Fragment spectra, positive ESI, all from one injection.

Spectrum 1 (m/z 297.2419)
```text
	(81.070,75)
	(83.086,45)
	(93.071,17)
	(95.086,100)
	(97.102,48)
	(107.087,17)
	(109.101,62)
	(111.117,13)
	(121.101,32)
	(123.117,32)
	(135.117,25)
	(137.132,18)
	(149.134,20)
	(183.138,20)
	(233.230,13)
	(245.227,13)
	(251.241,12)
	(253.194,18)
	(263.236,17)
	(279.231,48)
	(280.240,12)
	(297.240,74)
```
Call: C18H32O3, [M+H]+: FA 18:2;O or an isomer (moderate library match). Eluted at 327 s.
Annotated peaks: 81.070: C6H9+ | 83.086: C6H11+ | 95.086: C7H11+ | 97.102: C7H13+ | 109.101: C8H13+ loss of C10H20O3 | 111.117: C8H15+ loss of C10H18O3 | 121.101: C9H13+ loss of C9H20O3 | 123.117: C9H15+ loss of C9H18O3 | 135.117: C10H15+ loss of C8H18O3 | 137.132: C10H17+ loss of C8H16O3 | 297.240: C18H33O3+ precursor

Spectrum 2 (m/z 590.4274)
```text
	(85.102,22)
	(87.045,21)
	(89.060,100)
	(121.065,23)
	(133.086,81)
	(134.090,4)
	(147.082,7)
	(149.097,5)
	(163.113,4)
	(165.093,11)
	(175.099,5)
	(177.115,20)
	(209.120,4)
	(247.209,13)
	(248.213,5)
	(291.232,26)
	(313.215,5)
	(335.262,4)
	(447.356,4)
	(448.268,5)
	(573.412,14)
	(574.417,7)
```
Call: Ion formula C31H60NO9+; adduct and structure open. Confidence 1.00. Eluted at 327 s.
Annotated peaks: 85.102: C6H13+ | 121.065: C8H9O+ | 149.097: C10H13O+ | 291.232: C19H31O2+

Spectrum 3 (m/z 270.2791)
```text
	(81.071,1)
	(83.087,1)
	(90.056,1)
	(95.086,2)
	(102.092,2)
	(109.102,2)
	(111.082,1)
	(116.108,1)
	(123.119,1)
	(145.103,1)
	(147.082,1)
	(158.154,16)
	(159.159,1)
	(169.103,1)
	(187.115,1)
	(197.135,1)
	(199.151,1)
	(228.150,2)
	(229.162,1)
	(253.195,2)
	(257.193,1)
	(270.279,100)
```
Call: Ion C17H36NO+, likely [M+H]+ of C17H35NO; structure open. Confidence 0.98. Eluted at 345 s.
Annotated peaks: 95.086: C7H11+ loss of C10H25NO | 102.092: C5H12NO+ loss of C12H24 | 109.102: C8H13+ loss of C9H23NO | 158.154: C9H20NO+ loss of C8H16 | 270.279: C17H36NO+ precursor
Candidates for C17H35NO [M+H]+, with the chance of each: N-octylnonanamide, CCCCCCCCNC(=O)CCCCCCCC (0.19) | N-dodecylpentanamide, CCCCCCCCCCCCNC(=O)CCCC (0.04) | other (0.77)

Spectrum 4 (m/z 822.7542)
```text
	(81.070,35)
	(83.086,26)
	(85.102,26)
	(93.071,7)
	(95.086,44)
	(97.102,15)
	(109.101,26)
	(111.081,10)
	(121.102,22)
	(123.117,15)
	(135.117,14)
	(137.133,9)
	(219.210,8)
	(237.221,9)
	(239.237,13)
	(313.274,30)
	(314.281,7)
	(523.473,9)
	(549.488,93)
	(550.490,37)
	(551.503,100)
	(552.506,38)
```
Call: [M+NH4]+ of TG 48:1, C51H96O6 (rule-based lipid annotation). Eluted at 351 s.
Annotated peaks: 81.070: C6H9+ | 83.086: C6H11+ | 85.102: C6H13+ | 95.086: C7H11+ | 97.102: C7H13+ | 109.101: C8H13+ | 111.081: C7H11O+ | 121.102: C9H13+ | 123.117: C9H15+ | 135.117: C10H15+ | 137.133: C10H17+ | 237.221: C16H29O+ | 239.237: C16H31O+ | 313.274: C19H37O3+ | 523.473: C33H63O4+ | 549.488: C35H65O4+

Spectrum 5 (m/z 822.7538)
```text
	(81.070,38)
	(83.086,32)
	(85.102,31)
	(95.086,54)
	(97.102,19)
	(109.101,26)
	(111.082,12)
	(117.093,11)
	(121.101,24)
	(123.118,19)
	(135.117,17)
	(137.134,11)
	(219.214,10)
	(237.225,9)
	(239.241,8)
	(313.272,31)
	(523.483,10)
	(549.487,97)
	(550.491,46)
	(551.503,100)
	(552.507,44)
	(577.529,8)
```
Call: Lipid: TG 48:1 (C51H96O6, [M+NH4]+). Eluted at 400 s.
Annotated peaks: 81.070: C6H9+ | 83.086: C6H11+ | 85.102: C6H13+ | 95.086: C7H11+ | 97.102: C7H13+ | 109.101: C8H13+ | 121.101: C9H13+ | 135.117: C10H15+ | 549.487: C35H65O4+

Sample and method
Listed for the study as a whole: Homo sapiens, environmental samples
MS platform: Orbitrap (Q-Exactive)
Preparation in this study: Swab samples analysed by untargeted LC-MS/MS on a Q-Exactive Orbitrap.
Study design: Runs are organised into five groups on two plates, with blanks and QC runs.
Material: swab
Repository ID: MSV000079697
